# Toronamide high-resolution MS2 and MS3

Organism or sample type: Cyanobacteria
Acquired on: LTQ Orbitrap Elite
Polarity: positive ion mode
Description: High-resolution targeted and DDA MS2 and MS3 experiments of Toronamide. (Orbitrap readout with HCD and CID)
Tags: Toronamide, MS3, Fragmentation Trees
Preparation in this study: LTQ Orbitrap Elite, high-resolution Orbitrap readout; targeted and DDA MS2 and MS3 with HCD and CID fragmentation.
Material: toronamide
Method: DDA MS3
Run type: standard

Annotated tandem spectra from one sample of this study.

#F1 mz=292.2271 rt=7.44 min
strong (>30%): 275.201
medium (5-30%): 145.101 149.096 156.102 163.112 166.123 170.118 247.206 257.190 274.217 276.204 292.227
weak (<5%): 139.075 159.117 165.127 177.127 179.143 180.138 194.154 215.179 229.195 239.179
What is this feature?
The ion is C18H30NO2+.
Fragment ions: 139.075 C8H11O2+ (C10H19N lost) | 145.101 C11H13+ (C7H17NO2 lost) | 149.096 C10H13O+ (C8H17NO lost) | 156.102 C8H14NO2+ (C10H16 lost) | 163.112 C11H15O+ (C7H15NO lost) | 166.123 C10H16NO+ (C8H14O lost) | 170.118 C9H16NO2+ (C9H14 lost) | 180.138 C11H18NO+ (C7H12O lost) | 247.206 C17H27O+ (CH3NO lost) | 257.190 C18H25O+ (H2O + NH3 lost) | 274.217 C18H28NO+ (H2O lost) | 275.201 C18H27O2+ (NH3 lost) | 292.227 C18H30NO2+ precursor

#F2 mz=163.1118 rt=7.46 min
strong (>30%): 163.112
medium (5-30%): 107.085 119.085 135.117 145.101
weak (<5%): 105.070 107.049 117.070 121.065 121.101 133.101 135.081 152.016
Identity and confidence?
The ion is C11H15O+.
Fragment ions: 105.070 C8H9+ (C3H6O lost) | 107.049 C7H7O+ (C4H8 lost) | 107.085 C8H11+ (C3H4O lost) | 117.070 C9H9+ (C2H6O lost) | 119.085 C9H11+ (C2H4O lost) | 121.065 C8H9O+ (C3H6 lost) | 121.101 C9H13+ (C2H2O lost) | 135.117 C10H15+ (CO lost) | 145.101 C11H13+ (H2O lost) | 163.112 C11H15O+ precursor

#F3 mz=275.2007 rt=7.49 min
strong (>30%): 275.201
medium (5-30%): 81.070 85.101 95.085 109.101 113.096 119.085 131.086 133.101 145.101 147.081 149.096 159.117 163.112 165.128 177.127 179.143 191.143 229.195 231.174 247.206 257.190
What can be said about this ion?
The ion is C18H27O2+.
Fragment ions: 81.070 C6H9+ (C12H18O2 lost) | 85.101 C6H13+ (C12H14O2 lost) | 95.085 C7H11+ (C11H16O2 lost) | 109.101 C8H13+ (C10H14O2 lost) | 113.096 C7H13O+ (C11H14O lost) | 119.085 C9H11+ (C9H16O2 lost) | 131.086 C10H11+ (C8H16O2 lost) | 133.101 C10H13+ (C8H14O2 lost) | 145.101 C11H13+ (C7H14O2 lost) | 147.081 C10H11O+ (C8H16O lost) | 149.096 C10H13O+ (C8H14O lost) | 159.117 C12H15+ (C6H12O2 lost) | 163.112 C11H15O+ (C7H12O lost) | 165.128 C11H17O+ (C7H10O lost) | 177.127 C12H17O+ (C6H10O lost) | 179.143 C12H19O+ (C6H8O lost) | 191.143 C13H19O+ (C5H8O lost) | 229.195 C17H25+ (CH2O2 lost) | 231.174 C16H23O+ (C2H4O lost) | 247.206 C17H27O+ (CO lost) | 257.190 C18H25O+ (H2O lost) | 275.201 C18H27O2+ precursor

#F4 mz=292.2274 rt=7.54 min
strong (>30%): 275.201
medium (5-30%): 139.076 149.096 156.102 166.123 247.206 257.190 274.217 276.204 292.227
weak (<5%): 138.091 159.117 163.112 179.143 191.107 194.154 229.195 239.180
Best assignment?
The ion is C18H30NO2+.
Fragment ions: 139.076 C8H11O2+ (C10H19N lost) | 149.096 C10H13O+ (C8H17NO lost) | 156.102 C8H14NO2+ (C10H16 lost) | 166.123 C10H16NO+ (C8H14O lost) | 194.154 C12H20NO+ (C6H10O lost) | 247.206 C17H27O+ (CH3NO lost) | 257.190 C18H25O+ (H2O + NH3 lost) | 274.217 C18H28NO+ (H2O lost) | 275.201 C18H27O2+ (NH3 lost) | 292.227 C18H30NO2+ precursor

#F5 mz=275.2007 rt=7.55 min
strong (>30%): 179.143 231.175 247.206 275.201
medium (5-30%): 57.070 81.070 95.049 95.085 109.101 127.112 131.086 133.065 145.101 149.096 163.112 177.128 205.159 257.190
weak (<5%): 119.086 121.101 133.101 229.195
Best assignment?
The ion is C18H27O2+.
Fragment ions: 57.070 C4H9+ | 81.070 C6H9+ (C12H18O2 lost) | 95.049 C6H7O+ (C12H20O lost) | 95.085 C7H11+ (C11H16O2 lost) | 109.101 C8H13+ (C10H14O2 lost) | 127.112 C8H15O+ (C10H12O lost) | 131.086 C10H11+ (C8H16O2 lost) | 133.065 C9H9O+ (C9H18O lost) | 145.101 C11H13+ (C7H14O2 lost) | 149.096 C10H13O+ (C8H14O lost) | 163.112 C11H15O+ (C7H12O lost) | 177.128 C12H17O+ (C6H10O lost) | 179.143 C12H19O+ (C6H8O lost) | 205.159 C14H21O+ (C4H6O lost) | 229.195 C17H25+ (CH2O2 lost) | 231.175 C16H23O+ (C2H4O lost) | 247.206 C17H27O+ (CO lost) | 257.190 C18H25O+ (H2O lost) | 275.201 C18H27O2+ precursor

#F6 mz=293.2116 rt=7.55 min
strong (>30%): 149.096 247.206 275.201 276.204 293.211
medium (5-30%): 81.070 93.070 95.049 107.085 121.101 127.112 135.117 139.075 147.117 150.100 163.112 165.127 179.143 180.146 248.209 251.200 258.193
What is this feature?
The ion is C18H29O3+.
Fragment ions: 81.070 C6H9+ | 93.070 C7H9+ | 95.049 C6H7O+ (C12H22O2 lost) | 107.085 C8H11+ (C10H18O3 lost) | 121.101 C9H13+ (C9H16O3 lost) | 127.112 C8H15O+ (C10H14O2 lost) | 135.117 C10H15+ (C8H14O3 lost) | 139.075 C8H11O2+ (C10H18O lost) | 147.117 C11H15+ (C7H14O3 lost) | 149.096 C10H13O+ (C8H16O2 lost) | 163.112 C11H15O+ (C7H14O2 lost) | 165.127 C11H17O+ (C7H12O2 lost) | 179.143 C12H19O+ (C6H10O2 lost) | 247.206 C17H27O+ (CH2O2 lost) | 251.200 C16H27O2+ (C2H2O lost) | 275.201 C18H27O2+ (H2O lost) | 293.211 C18H29O3+ precursor

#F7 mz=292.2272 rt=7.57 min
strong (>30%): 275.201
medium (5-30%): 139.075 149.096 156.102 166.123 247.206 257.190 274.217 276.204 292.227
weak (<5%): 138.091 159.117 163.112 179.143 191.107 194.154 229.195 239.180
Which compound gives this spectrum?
The ion is C18H30NO2+.
Fragment ions: 139.075 C8H11O2+ (C10H19N lost) | 149.096 C10H13O+ (C8H17NO lost) | 156.102 C8H14NO2+ (C10H16 lost) | 166.123 C10H16NO+ (C8H14O lost) | 194.154 C12H20NO+ (C6H10O lost) | 247.206 C17H27O+ (CH3NO lost) | 257.190 C18H25O+ (H2O + NH3 lost) | 274.217 C18H28NO+ (H2O lost) | 275.201 C18H27O2+ (NH3 lost) | 292.227 C18H30NO2+ precursor

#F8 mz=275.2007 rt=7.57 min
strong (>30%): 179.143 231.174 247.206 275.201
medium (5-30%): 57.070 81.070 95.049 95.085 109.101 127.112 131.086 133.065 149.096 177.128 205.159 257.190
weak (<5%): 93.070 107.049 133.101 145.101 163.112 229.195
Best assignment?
The ion is C18H27O2+.
Fragment ions: 57.070 C4H9+ | 81.070 C6H9+ (C12H18O2 lost) | 95.049 C6H7O+ (C12H20O lost) | 95.085 C7H11+ (C11H16O2 lost) | 107.049 C7H7O+ (C11H20O lost) | 109.101 C8H13+ (C10H14O2 lost) | 127.112 C8H15O+ (C10H12O lost) | 131.086 C10H11+ (C8H16O2 lost) | 133.065 C9H9O+ (C9H18O lost) | 145.101 C11H13+ (C7H14O2 lost) | 149.096 C10H13O+ (C8H14O lost) | 163.112 C11H15O+ (C7H12O lost) | 177.128 C12H17O+ (C6H10O lost) | 179.143 C12H19O+ (C6H8O lost) | 205.159 C14H21O+ (C4H6O lost) | 229.195 C17H25+ (CH2O2 lost) | 231.174 C16H23O+ (C2H4O lost) | 247.206 C17H27O+ (CO lost) | 257.190 C18H25O+ (H2O lost) | 275.201 C18H27O2+ precursor

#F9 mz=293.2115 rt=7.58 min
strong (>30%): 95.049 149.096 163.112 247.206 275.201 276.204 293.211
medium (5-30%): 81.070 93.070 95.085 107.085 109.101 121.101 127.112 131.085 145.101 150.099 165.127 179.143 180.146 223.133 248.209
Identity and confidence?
The ion is C18H29O3+.
Fragment ions: 81.070 C6H9+ | 93.070 C7H9+ | 95.049 C6H7O+ (C12H22O2 lost) | 95.085 C7H11+ (C11H18O3 lost) | 107.085 C8H11+ (C10H18O3 lost) | 109.101 C8H13+ (C10H16O3 lost) | 121.101 C9H13+ (C9H16O3 lost) | 127.112 C8H15O+ (C10H14O2 lost) | 131.085 C10H11+ (C8H18O3 lost) | 145.101 C11H13+ (C7H16O3 lost) | 149.096 C10H13O+ (C8H16O2 lost) | 163.112 C11H15O+ (C7H14O2 lost) | 165.127 C11H17O+ (C7H12O2 lost) | 179.143 C12H19O+ (C6H10O2 lost) | 223.133 C13H19O3+ (C5H10 lost) | 247.206 C17H27O+ (CH2O2 lost) | 275.201 C18H27O2+ (H2O lost) | 293.211 C18H29O3+ precursor

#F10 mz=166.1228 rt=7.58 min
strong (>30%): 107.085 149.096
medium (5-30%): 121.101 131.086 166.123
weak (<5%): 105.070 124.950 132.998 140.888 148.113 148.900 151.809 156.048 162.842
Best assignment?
The ion is C10H16NO+.
Fragment ions: 107.085 C8H11+ (C2H5NO lost) | 121.101 C9H13+ (CH3NO lost) | 131.086 C10H11+ (H2O + NH3 lost) | 149.096 C10H13O+ (NH3 lost) | 166.123 C10H16NO+ precursor

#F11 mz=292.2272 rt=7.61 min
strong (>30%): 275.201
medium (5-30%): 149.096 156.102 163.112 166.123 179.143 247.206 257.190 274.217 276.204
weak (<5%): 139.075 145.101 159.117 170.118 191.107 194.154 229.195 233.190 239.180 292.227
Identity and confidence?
The ion is C18H30NO2+.
Fragment ions: 139.075 C8H11O2+ (C10H19N lost) | 149.096 C10H13O+ (C8H17NO lost) | 156.102 C8H14NO2+ (C10H16 lost) | 163.112 C11H15O+ (C7H15NO lost) | 166.123 C10H16NO+ (C8H14O lost) | 179.143 C12H19O+ (C6H11NO lost) | 247.206 C17H27O+ (CH3NO lost) | 257.190 C18H25O+ (H2O + NH3 lost) | 274.217 C18H28NO+ (H2O lost) | 275.201 C18H27O2+ (NH3 lost) | 292.227 C18H30NO2+ precursor

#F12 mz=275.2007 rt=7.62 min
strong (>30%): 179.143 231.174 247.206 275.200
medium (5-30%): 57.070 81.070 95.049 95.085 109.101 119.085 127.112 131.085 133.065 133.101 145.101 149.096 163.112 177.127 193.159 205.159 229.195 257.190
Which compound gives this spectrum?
The ion is C18H27O2+.
Fragment ions: 57.070 C4H9+ | 81.070 C6H9+ (C12H18O2 lost) | 95.049 C6H7O+ (C12H20O lost) | 95.085 C7H11+ (C11H16O2 lost) | 109.101 C8H13+ (C10H14O2 lost) | 119.085 C9H11+ (C9H16O2 lost) | 127.112 C8H15O+ (C10H12O lost) | 131.085 C10H11+ (C8H16O2 lost) | 133.065 C9H9O+ (C9H18O lost) | 133.101 C10H13+ (C8H14O2 lost) | 145.101 C11H13+ (C7H14O2 lost) | 149.096 C10H13O+ (C8H14O lost) | 163.112 C11H15O+ (C7H12O lost) | 177.127 C12H17O+ (C6H10O lost) | 179.143 C12H19O+ (C6H8O lost) | 193.159 C13H21O+ (C5H6O lost) | 205.159 C14H21O+ (C4H6O lost) | 229.195 C17H25+ (CH2O2 lost) | 231.174 C16H23O+ (C2H4O lost) | 247.206 C17H27O+ (CO lost) | 257.190 C18H25O+ (H2O lost) | 275.200 C18H27O2+ precursor

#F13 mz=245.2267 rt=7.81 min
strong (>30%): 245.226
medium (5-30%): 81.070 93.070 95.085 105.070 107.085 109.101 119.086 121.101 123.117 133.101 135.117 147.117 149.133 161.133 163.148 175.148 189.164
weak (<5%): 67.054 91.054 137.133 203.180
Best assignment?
The ion is C18H29+. May be an in-source fragment.
Fragment ions: 67.054 C5H7+ (C13H22 lost) | 81.070 C6H9+ (C12H20 lost) | 91.054 C7H7+ (C11H22 lost) | 93.070 C7H9+ (C11H20 lost) | 95.085 C7H11+ (C11H18 lost) | 105.070 C8H9+ (C10H20 lost) | 107.085 C8H11+ (C10H18 lost) | 109.101 C8H13+ (C10H16 lost) | 119.086 C9H11+ (C9H18 lost) | 121.101 C9H13+ (C9H16 lost) | 123.117 C9H15+ (C9H14 lost) | 133.101 C10H13+ (C8H16 lost) | 135.117 C10H15+ (C8H14 lost) | 137.133 C10H17+ (C8H12 lost) | 147.117 C11H15+ (C7H14 lost) | 149.133 C11H17+ (C7H12 lost) | 161.133 C12H17+ (C6H12 lost) | 163.148 C12H19+ (C6H10 lost) | 175.148 C13H19+ (C5H10 lost) | 189.164 C14H21+ (C4H8 lost) | 203.180 C15H23+ (C3H6 lost) | 245.226 C18H29+ precursor

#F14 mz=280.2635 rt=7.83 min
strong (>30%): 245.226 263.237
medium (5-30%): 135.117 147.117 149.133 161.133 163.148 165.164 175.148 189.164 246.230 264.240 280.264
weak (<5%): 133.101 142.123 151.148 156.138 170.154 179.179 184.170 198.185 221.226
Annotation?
The ion is C18H34NO+.
Fragment ions: 135.117 C10H15+ (C8H19NO lost) | 147.117 C11H15+ (C7H19NO lost) | 149.133 C11H17+ (C7H17NO lost) | 163.148 C12H19+ (C6H15NO lost) | 165.164 C12H21+ (C6H13NO lost) | 179.179 C13H23+ (C5H11NO lost) | 184.170 C11H22NO+ (C7H12 lost) | 245.226 C18H29+ (H2O + NH3 lost) | 263.237 C18H31O+ (NH3 lost) | 280.264 C18H34NO+ precursor

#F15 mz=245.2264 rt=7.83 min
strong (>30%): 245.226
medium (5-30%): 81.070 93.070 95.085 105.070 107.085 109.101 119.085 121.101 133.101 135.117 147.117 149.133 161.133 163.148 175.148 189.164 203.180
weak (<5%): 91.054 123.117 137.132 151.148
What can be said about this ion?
The ion is C18H29+. May be an in-source fragment.
Fragment ions: 81.070 C6H9+ (C12H20 lost) | 91.054 C7H7+ (C11H22 lost) | 93.070 C7H9+ (C11H20 lost) | 95.085 C7H11+ (C11H18 lost) | 105.070 C8H9+ (C10H20 lost) | 107.085 C8H11+ (C10H18 lost) | 109.101 C8H13+ (C10H16 lost) | 119.085 C9H11+ (C9H18 lost) | 121.101 C9H13+ (C9H16 lost) | 123.117 C9H15+ (C9H14 lost) | 133.101 C10H13+ (C8H16 lost) | 135.117 C10H15+ (C8H14 lost) | 137.132 C10H17+ (C8H12 lost) | 147.117 C11H15+ (C7H14 lost) | 149.133 C11H17+ (C7H12 lost) | 151.148 C11H19+ (C7H10 lost) | 161.133 C12H17+ (C6H12 lost) | 163.148 C12H19+ (C6H10 lost) | 175.148 C13H19+ (C5H10 lost) | 189.164 C14H21+ (C4H8 lost) | 203.180 C15H23+ (C3H6 lost) | 245.226 C18H29+ precursor

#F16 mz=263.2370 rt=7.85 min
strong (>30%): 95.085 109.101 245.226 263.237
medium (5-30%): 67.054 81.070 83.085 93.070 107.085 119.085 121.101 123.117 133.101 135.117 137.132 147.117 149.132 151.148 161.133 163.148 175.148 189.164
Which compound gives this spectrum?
The ion is C18H31O+.
Fragment ions: 67.054 C5H7+ (C13H24O lost) | 81.070 C6H9+ (C12H22O lost) | 83.085 C6H11+ (C12H20O lost) | 93.070 C7H9+ (C11H22O lost) | 95.085 C7H11+ (C11H20O lost) | 107.085 C8H11+ (C10H20O lost) | 109.101 C8H13+ (C10H18O lost) | 119.085 C9H11+ (C9H20O lost) | 121.101 C9H13+ (C9H18O lost) | 123.117 C9H15+ (C9H16O lost) | 133.101 C10H13+ (C8H18O lost) | 135.117 C10H15+ (C8H16O lost) | 137.132 C10H17+ (C8H14O lost) | 147.117 C11H15+ (C7H16O lost) | 149.132 C11H17+ (C7H14O lost) | 151.148 C11H19+ (C7H12O lost) | 161.133 C12H17+ (C6H14O lost) | 163.148 C12H19+ (C6H12O lost) | 175.148 C13H19+ (C5H12O lost) | 189.164 C14H21+ (C4H10O lost) | 245.226 C18H29+ (H2O lost) | 263.237 C18H31O+ precursor

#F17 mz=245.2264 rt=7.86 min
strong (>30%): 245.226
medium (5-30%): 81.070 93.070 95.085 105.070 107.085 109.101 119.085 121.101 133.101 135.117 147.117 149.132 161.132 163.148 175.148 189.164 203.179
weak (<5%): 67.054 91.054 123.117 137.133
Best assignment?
The ion is C18H29+. May be an in-source fragment.
Fragment ions: 67.054 C5H7+ (C13H22 lost) | 81.070 C6H9+ (C12H20 lost) | 91.054 C7H7+ (C11H22 lost) | 93.070 C7H9+ (C11H20 lost) | 95.085 C7H11+ (C11H18 lost) | 105.070 C8H9+ (C10H20 lost) | 107.085 C8H11+ (C10H18 lost) | 109.101 C8H13+ (C10H16 lost) | 119.085 C9H11+ (C9H18 lost) | 121.101 C9H13+ (C9H16 lost) | 123.117 C9H15+ (C9H14 lost) | 133.101 C10H13+ (C8H16 lost) | 135.117 C10H15+ (C8H14 lost) | 137.133 C10H17+ (C8H12 lost) | 147.117 C11H15+ (C7H14 lost) | 149.132 C11H17+ (C7H12 lost) | 161.132 C12H17+ (C6H12 lost) | 163.148 C12H19+ (C6H10 lost) | 175.148 C13H19+ (C5H10 lost) | 189.164 C14H21+ (C4H8 lost) | 203.179 C15H23+ (C3H6 lost) | 245.226 C18H29+ precursor

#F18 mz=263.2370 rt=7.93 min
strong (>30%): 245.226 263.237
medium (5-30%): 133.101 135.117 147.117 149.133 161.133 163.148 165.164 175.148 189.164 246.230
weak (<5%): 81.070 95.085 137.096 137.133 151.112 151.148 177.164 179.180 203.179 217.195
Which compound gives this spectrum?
The ion is C18H31O+.
Fragment ions: 133.101 C10H13+ (C8H18O lost) | 135.117 C10H15+ (C8H16O lost) | 147.117 C11H15+ (C7H16O lost) | 149.133 C11H17+ (C7H14O lost) | 151.148 C11H19+ (C7H12O lost) | 161.133 C12H17+ (C6H14O lost) | 163.148 C12H19+ (C6H12O lost) | 165.164 C12H21+ (C6H10O lost) | 175.148 C13H19+ (C5H12O lost) | 189.164 C14H21+ (C4H10O lost) | 245.226 C18H29+ (H2O lost) | 263.237 C18H31O+ precursor

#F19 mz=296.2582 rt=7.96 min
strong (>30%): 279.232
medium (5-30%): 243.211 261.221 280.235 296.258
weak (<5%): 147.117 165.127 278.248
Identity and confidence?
The ion is C18H34NO2+.
Fragment ions: 243.211 C18H27+ (2 H2O + NH3 lost) | 261.221 C18H29O+ (H2O + NH3 lost) | 278.248 C18H32NO+ (H2O lost) | 279.232 C18H31O2+ (NH3 lost) | 296.258 C18H34NO2+ precursor

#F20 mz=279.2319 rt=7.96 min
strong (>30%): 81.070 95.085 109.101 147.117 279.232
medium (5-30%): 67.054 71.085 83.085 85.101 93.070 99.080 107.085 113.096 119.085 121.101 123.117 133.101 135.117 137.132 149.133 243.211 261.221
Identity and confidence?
The ion is C18H31O2+.
Fragment ions: 67.054 C5H7+ | 71.085 C5H11+ | 81.070 C6H9+ (C12H22O2 lost) | 83.085 C6H11+ (C12H20O2 lost) | 85.101 C6H13+ (C12H18O2 lost) | 93.070 C7H9+ (C11H22O2 lost) | 95.085 C7H11+ (C11H20O2 lost) | 99.080 C6H11O+ (C12H20O lost) | 107.085 C8H11+ (C10H20O2 lost) | 109.101 C8H13+ (C10H18O2 lost) | 113.096 C7H13O+ (C11H18O lost) | 119.085 C9H11+ (C9H20O2 lost) | 121.101 C9H13+ (C9H18O2 lost) | 123.117 C9H15+ (C9H16O2 lost) | 133.101 C10H13+ (C8H18O2 lost) | 135.117 C10H15+ (C8H16O2 lost) | 137.132 C10H17+ (C8H14O2 lost) | 147.117 C11H15+ (C7H16O2 lost) | 149.133 C11H17+ (C7H14O2 lost) | 243.211 C18H27+ (2 H2O lost) | 261.221 C18H29O+ (H2O lost) | 279.232 C18H31O2+ precursor

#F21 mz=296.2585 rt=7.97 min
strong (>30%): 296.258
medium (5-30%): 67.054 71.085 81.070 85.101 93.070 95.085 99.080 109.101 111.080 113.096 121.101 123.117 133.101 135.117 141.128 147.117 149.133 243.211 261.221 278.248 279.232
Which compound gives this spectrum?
The ion is C18H34NO2+.
Fragment ions: 67.054 C5H7+ | 71.085 C5H11+ | 81.070 C6H9+ | 85.101 C6H13+ | 93.070 C7H9+ | 95.085 C7H11+ | 99.080 C6H11O+ (C12H23NO lost) | 109.101 C8H13+ (C10H21NO2 lost) | 111.080 C7H11O+ (C11H23NO lost) | 113.096 C7H13O+ (C11H21NO lost) | 121.101 C9H13+ (C9H21NO2 lost) | 123.117 C9H15+ (C9H19NO2 lost) | 133.101 C10H13+ (C8H21NO2 lost) | 135.117 C10H15+ (C8H19NO2 lost) | 141.128 C9H17O+ (C9H17NO lost) | 147.117 C11H15+ (C7H19NO2 lost) | 149.133 C11H17+ (C7H17NO2 lost) | 243.211 C18H27+ (2 H2O + NH3 lost) | 261.221 C18H29O+ (H2O + NH3 lost) | 278.248 C18H32NO+ (H2O lost) | 279.232 C18H31O2+ (NH3 lost) | 296.258 C18H34NO2+ precursor

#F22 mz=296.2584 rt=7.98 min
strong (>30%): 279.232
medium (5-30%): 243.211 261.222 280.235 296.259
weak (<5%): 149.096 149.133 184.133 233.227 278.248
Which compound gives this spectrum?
The ion is C18H34NO2+.
Fragment ions: 243.211 C18H27+ (2 H2O + NH3 lost) | 261.222 C18H29O+ (H2O + NH3 lost) | 278.248 C18H32NO+ (H2O lost) | 279.232 C18H31O2+ (NH3 lost) | 296.259 C18H34NO2+ precursor

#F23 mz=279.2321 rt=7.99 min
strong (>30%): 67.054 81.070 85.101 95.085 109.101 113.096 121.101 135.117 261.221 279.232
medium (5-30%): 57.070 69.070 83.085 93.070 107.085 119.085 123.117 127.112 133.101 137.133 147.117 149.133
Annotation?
The ion is C18H31O2+.
Fragment ions: 57.070 C4H9+ | 67.054 C5H7+ | 69.070 C5H9+ | 81.070 C6H9+ (C12H22O2 lost) | 83.085 C6H11+ (C12H20O2 lost) | 85.101 C6H13+ (C12H18O2 lost) | 93.070 C7H9+ (C11H22O2 lost) | 95.085 C7H11+ (C11H20O2 lost) | 107.085 C8H11+ (C10H20O2 lost) | 109.101 C8H13+ (C10H18O2 lost) | 113.096 C7H13O+ (C11H18O lost) | 119.085 C9H11+ (C9H20O2 lost) | 121.101 C9H13+ (C9H18O2 lost) | 123.117 C9H15+ (C9H16O2 lost) | 127.112 C8H15O+ (C10H16O lost) | 133.101 C10H13+ (C8H18O2 lost) | 135.117 C10H15+ (C8H16O2 lost) | 137.133 C10H17+ (C8H14O2 lost) | 147.117 C11H15+ (C7H16O2 lost) | 149.133 C11H17+ (C7H14O2 lost) | 261.221 C18H29O+ (H2O lost) | 279.232 C18H31O2+ precursor

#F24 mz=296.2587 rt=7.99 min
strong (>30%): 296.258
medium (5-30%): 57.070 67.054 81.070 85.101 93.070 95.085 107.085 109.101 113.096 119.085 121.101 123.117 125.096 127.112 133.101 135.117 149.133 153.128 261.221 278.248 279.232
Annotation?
The ion is C18H34NO2+.
Fragment ions: 57.070 C4H9+ | 67.054 C5H7+ | 81.070 C6H9+ | 85.101 C6H13+ | 93.070 C7H9+ | 95.085 C7H11+ | 107.085 C8H11+ (C10H23NO2 lost) | 109.101 C8H13+ (C10H21NO2 lost) | 113.096 C7H13O+ (C11H21NO lost) | 119.085 C9H11+ (C9H23NO2 lost) | 121.101 C9H13+ (C9H21NO2 lost) | 123.117 C9H15+ (C9H19NO2 lost) | 125.096 C8H13O+ (C10H21NO lost) | 127.112 C8H15O+ (C10H19NO lost) | 133.101 C10H13+ (C8H21NO2 lost) | 135.117 C10H15+ (C8H19NO2 lost) | 149.133 C11H17+ (C7H17NO2 lost) | 153.128 C10H17O+ (C8H17NO lost) | 261.221 C18H29O+ (H2O + NH3 lost) | 278.248 C18H32NO+ (H2O lost) | 279.232 C18H31O2+ (NH3 lost) | 296.258 C18H34NO2+ precursor

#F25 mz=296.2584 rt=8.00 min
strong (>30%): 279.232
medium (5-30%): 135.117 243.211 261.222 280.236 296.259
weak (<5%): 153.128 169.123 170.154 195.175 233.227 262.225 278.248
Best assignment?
The ion is C18H34NO2+.
Fragment ions: 135.117 C10H15+ (C8H19NO2 lost) | 169.123 C10H17O2+ (C8H17N lost) | 243.211 C18H27+ (2 H2O + NH3 lost) | 261.222 C18H29O+ (H2O + NH3 lost) | 278.248 C18H32NO+ (H2O lost) | 279.232 C18H31O2+ (NH3 lost) | 296.259 C18H34NO2+ precursor
